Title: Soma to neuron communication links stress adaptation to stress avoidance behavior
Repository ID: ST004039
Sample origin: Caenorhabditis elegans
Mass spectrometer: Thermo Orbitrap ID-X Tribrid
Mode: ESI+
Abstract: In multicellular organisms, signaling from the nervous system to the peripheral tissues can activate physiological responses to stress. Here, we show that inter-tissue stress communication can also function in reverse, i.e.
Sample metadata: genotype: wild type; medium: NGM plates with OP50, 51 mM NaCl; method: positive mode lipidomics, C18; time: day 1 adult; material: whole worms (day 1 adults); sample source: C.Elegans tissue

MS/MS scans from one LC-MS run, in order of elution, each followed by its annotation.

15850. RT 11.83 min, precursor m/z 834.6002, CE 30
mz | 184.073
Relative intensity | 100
ann | C5H15NO4P+
Ion C48H85NO8P+, likely [M+H]+ of C48H84NO8P; structure open. Likely class: Glycerophospholipids.

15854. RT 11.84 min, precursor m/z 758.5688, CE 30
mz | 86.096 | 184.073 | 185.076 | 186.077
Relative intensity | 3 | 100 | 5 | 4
ann | - | C5H15NO4P+ | - | -
phosphatidylcholine; PC 34:2; C42H80NO8P; [M+H]+.

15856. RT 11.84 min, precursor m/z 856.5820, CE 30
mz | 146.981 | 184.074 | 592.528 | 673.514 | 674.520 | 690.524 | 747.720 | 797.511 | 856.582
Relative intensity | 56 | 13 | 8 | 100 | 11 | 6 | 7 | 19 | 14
ann | C2H5NaO4P+ | - | C37H70NO4+ | - | - | - | - | - | precursor
Ion C48H84NNaO8P+, likely [M+Na]+ of C48H84NO8P; structure open. Likely class: Glycerophospholipids.

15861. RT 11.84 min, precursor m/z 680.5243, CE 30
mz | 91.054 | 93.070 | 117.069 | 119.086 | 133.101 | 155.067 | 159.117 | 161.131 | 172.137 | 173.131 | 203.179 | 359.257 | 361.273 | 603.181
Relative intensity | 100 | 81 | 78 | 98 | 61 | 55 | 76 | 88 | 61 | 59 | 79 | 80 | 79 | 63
ann | C7H7+ | C7H9+ | C9H9+ | C9H11+ | C10H13+ | - | C12H15+ | C12H17+ | - | - | C15H23+ | C23H35O3+ | C23H37O3+ | -
Ion C43H70NO5+, likely [M+NH4]+ of C43H66O5; structure open. Likely class: Glycerolipids.

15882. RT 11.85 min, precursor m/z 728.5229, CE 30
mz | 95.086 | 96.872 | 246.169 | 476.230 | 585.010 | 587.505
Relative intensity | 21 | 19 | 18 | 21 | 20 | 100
ann | C7H11+ | - | C12H24NO4+ | - | - | -
phosphatidylethanolamine; PE 35:3; C40H74NO8P; [M+H]+.

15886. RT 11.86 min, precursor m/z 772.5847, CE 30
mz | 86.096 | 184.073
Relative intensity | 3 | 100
ann | - | C5H15NO4P+
Ion C43H83NO8P+, likely [M+H]+ of C43H82NO8P; structure open. Likely class: Glycerophospholipids.

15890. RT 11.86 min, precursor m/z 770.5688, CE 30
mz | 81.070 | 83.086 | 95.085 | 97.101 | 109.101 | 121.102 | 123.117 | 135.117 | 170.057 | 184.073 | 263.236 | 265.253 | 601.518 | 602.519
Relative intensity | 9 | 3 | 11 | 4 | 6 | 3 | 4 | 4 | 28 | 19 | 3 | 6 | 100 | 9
ann | C6H9+ | - | C7H11+ | - | C8H13+ | - | C9H15+ | C10H15+ | C4H13NO4P+ | C5H15NO4P+ | - | - | C39H69O4+ | -
Lipid PE 38:3 (C43H80NO8P, [M+H]+); chains and positions are not fixed.

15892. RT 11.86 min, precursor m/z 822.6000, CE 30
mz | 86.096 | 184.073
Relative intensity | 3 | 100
ann | - | C5H15NO4P+
Best ion formula, uncertain: C47H85NO8P+.

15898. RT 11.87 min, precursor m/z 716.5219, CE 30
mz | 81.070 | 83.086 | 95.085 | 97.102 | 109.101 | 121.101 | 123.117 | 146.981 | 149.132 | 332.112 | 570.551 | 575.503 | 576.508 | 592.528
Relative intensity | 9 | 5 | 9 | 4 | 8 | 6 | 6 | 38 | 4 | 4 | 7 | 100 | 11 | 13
ann | C6H9+ | C6H11+ | C7H11+ | - | C8H13+ | C9H13+ | C9H15+ | - | - | - | - | C37H67O4+ | - | C37H70NO4+
Lipid PE 34:2 (C39H74NO8P, [M+H]+); chains and positions are not fixed.

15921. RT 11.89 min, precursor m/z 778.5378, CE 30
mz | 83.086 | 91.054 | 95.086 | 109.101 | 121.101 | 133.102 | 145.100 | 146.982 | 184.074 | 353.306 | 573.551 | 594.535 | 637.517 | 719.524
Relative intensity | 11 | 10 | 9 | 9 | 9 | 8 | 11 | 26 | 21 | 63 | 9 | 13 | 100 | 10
ann | C6H11+ | C7H7+ | C7H11+ | C8H13+ | C9H13+ | - | C11H13+ | - | - | - | - | - | C42H69O4+ | -
The ion is C44H77NO8P+.

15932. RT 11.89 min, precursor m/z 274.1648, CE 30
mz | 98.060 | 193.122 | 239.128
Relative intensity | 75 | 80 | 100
ann | C5H8NO+ | C12H17O2+ (loss of CH7NO3) | C13H19O4+ (loss of H2O + NH3)
The ion is C13H24NO5+.

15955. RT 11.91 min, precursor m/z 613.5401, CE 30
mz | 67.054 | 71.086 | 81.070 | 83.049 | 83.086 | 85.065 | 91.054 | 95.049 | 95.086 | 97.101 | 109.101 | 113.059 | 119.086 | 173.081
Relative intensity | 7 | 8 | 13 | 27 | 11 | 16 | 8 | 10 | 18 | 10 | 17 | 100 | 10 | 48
ann | C5H7+ | C5H11+ | C6H9+ | C5H7O+ | C6H11+ | C5H9O+ | C7H7+ | C6H7O+ | C7H11+ | C7H13+ | C8H13+ | C6H9O2+ | C9H11+ | C8H13O4+
Ion C37H73O6+, likely [M+H]+ of C37H72O6; structure open.
Chance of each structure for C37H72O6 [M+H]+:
- CC(=O)OC1CC(O)C(OC(C)CCCCCCCCCCCCCCCCCCCCCCCCCC(C)O)OC1C (in silico): 0.10
- something else: 0.90

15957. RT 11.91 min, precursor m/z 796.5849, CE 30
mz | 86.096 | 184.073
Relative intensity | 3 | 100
ann | - | C5H15NO4P+
The ion is C45H83NO8P+. Likely class: Glycerophospholipids.

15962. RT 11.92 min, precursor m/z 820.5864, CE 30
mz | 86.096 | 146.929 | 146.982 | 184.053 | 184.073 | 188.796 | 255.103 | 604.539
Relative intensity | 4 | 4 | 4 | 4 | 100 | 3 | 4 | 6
ann | - | - | - | - | C5H15NO4P+ | - | - | -
Ion C47H83NO8P+, likely [M+H]+ of C47H82NO8P; structure open. Likely class: Glycerophospholipids.

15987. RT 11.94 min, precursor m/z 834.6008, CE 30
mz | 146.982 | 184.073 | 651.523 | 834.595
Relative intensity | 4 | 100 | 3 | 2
ann | - | C5H15NO4P+ | - | precursor
Lipid PC 40:6 (C48H84NO8P, [M+H]+); chains and positions are not fixed.

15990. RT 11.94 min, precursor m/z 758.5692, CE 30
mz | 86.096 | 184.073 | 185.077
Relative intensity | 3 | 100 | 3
ann | - | C5H15NO4P+ | -
PC 34:2, C42H80NO8P, [M+H]+; phosphatidylcholine by its class-specific fragments.

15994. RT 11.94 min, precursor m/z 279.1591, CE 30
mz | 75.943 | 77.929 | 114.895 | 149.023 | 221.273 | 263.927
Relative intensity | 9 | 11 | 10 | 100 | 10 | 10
ann | - | - | - | C8H5O3+ | - | -
The ion is C16H23O4+.
Chance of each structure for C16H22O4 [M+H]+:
- Dibutyl phthalate, CCCCOC(=O)c1ccccc1C(=O)OCCCC: 0.14
- Diisobutyl phthalate, CC(C)COC(=O)c1ccccc1C(=O)OCC(C)C: 0.05
- Octyl hydrogen phthalate, CCCCCCCCOC(=O)c1ccccc1C(=O)O: 0.04
- something else: 0.77

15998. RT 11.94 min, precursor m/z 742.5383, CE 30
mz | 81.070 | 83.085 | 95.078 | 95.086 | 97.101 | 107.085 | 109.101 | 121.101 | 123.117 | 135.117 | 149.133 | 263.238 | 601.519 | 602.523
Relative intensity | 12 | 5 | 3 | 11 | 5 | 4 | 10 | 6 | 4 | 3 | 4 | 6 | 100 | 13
ann | C6H9+ | C6H11+ | - | C7H11+ | C7H13+ | C8H11+ | C8H13+ | C9H13+ | - | - | C11H17+ | - | C39H69O4+ | -
PE 36:3, C41H76NO8P, [M+H]+; phosphatidylethanolamine by its class-specific fragments.

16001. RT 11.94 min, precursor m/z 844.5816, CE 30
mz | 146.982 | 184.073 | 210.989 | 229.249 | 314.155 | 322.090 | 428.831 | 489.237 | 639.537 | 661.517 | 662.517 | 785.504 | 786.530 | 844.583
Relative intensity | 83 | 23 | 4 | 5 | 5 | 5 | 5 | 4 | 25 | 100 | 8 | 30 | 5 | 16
ann | C2H5NaO4P+ | - | - | - | - | - | - | C25H39NaO6P+ | C45H69NO+• | - | - | - | - | precursor
Ion C47H84NNaO8P+, likely [M+Na]+ of C47H84NO8P; structure open.

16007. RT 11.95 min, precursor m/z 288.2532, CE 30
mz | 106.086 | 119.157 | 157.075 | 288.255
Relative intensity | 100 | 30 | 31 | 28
ann | C4H12NO2+ | - | - | precursor
The ion is C16H34NO3+.
Chance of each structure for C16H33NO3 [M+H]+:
- Lauryl diethanolamide, CCCCCCCCCCCC(=O)N(CCO)CCO: 0.26
- something else: 0.74

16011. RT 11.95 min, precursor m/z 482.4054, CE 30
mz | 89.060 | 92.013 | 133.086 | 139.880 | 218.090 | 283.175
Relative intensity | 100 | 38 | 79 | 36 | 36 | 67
ann | - | - | - | - | - | C12H27O7+
The ion is C25H56NO7+. Likely class: Organooxygen compounds.

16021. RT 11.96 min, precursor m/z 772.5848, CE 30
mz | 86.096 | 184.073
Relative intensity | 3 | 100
ann | - | C5H15NO4P+
Ion C43H83NO8P+, likely [M+H]+ of C43H82NO8P; structure open. Likely class: Glycerophospholipids.

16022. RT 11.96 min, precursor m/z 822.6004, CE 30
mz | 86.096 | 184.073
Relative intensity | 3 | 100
ann | - | C5H15NO4P+
Best ion formula, uncertain: C47H85NO8P+.

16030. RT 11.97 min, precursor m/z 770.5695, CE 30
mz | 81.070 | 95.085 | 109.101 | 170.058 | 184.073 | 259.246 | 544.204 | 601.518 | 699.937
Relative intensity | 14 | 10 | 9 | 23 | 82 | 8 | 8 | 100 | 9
ann | C6H9+ | C7H11+ | C8H13+ | - | C5H15NO4P+ | - | - | C39H69O4+ | -
The ion is C43H81NO8P+. Likely class: Glycerophospholipids.

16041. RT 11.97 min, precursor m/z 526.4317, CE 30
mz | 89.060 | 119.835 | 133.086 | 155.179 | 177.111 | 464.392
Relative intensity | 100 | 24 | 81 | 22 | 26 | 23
ann | - | - | - | C11H23+ | - | -
Ion C27H60NO8+, likely [M+NH4]+ of C27H56O8; structure open. Likely class: Organooxygen compounds.
Chance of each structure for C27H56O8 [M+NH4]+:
- CCCCCCCCCCCCCOCCOCCOCCOCCOCCOCCOCCO: 0.19
- CCCCCCCCCCCC(C)OCCOCCOCCOCCOCCOCCOCCO (in silico): 0.10
- something else: 0.71

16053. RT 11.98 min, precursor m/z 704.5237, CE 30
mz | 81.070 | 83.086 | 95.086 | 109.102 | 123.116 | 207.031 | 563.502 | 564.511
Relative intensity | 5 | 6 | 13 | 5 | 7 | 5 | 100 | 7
ann | C6H9+ | C6H11+ | C7H11+ | C8H13+ | C9H15+ | - | C36H67O4+ | C32H71NO4P+
Level 3: PE 33:1 | C38H74NO8P | [M+H]+.

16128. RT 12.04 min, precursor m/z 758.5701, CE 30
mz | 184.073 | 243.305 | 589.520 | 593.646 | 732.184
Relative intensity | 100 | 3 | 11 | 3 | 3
ann | C5H15NO4P+ | - | C41H67NO+• | - | -
Level 3: PC 34:2 | C42H80NO8P | [M+H]+.

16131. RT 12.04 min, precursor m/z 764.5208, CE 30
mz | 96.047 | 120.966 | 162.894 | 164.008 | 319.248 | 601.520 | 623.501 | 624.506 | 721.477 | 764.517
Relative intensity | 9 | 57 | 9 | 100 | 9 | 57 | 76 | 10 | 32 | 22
ann | - | - | - | C2H8NNaO4P+ | C17H35O5+ | - | - | - | C39H71NaO8P+ (loss of C2H5N) | precursor
Ion C41H76NNaO8P+, likely [M+Na]+ of C41H76NO8P; structure open. Likely class: Glycerophospholipids.

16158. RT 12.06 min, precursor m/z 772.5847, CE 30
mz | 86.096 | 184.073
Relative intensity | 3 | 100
ann | - | C5H15NO4P+
Ion C43H83NO8P+, likely [M+H]+ of C43H82NO8P; structure open. Likely class: Glycerophospholipids.

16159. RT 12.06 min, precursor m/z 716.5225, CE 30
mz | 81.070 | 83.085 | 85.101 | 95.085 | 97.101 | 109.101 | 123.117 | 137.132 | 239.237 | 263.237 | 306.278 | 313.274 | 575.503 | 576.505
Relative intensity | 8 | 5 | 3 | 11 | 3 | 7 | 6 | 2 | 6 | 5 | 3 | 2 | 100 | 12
ann | C6H9+ | C6H11+ | - | C7H11+ | - | C8H13+ | C9H15+ | - | C16H31O+ | C18H31O+ | - | - | C37H67O4+ | -
phosphatidylethanolamine; PE 34:2; C39H74NO8P; [M+H]+.

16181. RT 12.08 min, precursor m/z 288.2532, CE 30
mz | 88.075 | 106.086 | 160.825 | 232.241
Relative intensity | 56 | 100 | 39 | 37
ann | C4H10NO+ | C4H12NO2+ | - | -
Ion C16H34NO3+, likely [M+H]+ of C16H33NO3; structure open.
Chance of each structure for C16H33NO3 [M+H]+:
- Lauryl diethanolamide, CCCCCCCCCCCC(=O)N(CCO)CCO: 0.32
- something else: 0.68

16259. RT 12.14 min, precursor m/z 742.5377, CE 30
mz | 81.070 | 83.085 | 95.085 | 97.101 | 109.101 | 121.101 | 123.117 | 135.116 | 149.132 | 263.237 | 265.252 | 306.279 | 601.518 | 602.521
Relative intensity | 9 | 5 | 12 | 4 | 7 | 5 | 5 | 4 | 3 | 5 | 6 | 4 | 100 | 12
ann | C6H9+ | C6H11+ | C7H11+ | - | C8H13+ | C9H13+ | C9H15+ | C10H15+ | - | C18H31O+ | C18H33O+ | - | C39H69O4+ | -
Fragments are those of a phosphatidylethanolamine. Mass fits PE 36:3, C41H76NO8P, as [M+H]+.

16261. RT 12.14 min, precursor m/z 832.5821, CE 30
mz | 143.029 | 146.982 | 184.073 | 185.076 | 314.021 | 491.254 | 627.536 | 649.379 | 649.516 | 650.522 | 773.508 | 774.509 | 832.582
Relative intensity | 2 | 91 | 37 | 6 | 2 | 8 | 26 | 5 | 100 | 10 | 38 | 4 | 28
ann | - | C2H5NaO4P+ | - | - | - | C25H41NaO6P+ | C44H69NO+• | - | - | - | C43H75NaO8P+ (loss of C3H9N) | - | precursor
Ion C46H84NNaO8P+, likely [M+Na]+ of C46H84NO8P; structure open. Likely class: Glycerophospholipids.
